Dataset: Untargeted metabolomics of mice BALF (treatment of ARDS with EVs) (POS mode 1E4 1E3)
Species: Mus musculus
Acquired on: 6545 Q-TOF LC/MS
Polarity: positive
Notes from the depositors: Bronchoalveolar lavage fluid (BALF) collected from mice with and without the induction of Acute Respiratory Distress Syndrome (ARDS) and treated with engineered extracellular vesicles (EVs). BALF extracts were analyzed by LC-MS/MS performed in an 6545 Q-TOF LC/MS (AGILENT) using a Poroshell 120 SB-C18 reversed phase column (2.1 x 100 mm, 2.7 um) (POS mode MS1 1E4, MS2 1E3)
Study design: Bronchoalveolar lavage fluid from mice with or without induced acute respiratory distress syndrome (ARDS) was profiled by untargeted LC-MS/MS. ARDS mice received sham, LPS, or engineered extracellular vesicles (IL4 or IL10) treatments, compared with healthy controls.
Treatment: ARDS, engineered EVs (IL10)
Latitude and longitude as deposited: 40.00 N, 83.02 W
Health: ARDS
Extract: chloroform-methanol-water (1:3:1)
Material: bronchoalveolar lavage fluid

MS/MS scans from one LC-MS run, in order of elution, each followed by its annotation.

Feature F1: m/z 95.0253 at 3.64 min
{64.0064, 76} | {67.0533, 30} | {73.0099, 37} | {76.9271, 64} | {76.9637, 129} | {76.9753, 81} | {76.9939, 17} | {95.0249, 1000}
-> No annotation.

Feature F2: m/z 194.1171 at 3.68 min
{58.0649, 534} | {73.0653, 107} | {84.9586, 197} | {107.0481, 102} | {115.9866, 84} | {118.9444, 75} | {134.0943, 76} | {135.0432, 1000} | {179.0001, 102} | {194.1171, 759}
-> Ion formula C11H16NO2+; adduct and structure open.
Fragment ions: 58.0649 = C3H8N+; 73.0653 = C4H9O+; 107.0481 = C7H7O+; 135.0432 = C8H7O2+; 194.1171 = C11H16NO2+ precursor
Candidates for C11H16NO2 [M]+, with the chance of each: 0.52 (4-carboxyphenyl)methyl-trimethylazanium, C[N+](C)(C)Cc1ccc(C(=O)O)cc1; 0.05 (3-carboxyphenyl)methyl-trimethylazanium, C[N+](C)(C)Cc1cccc(C(=O)O)c1; 0.43 none of these

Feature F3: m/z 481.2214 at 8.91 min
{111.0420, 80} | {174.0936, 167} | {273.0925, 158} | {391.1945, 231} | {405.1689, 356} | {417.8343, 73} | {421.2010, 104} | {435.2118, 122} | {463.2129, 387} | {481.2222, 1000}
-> Not annotated.
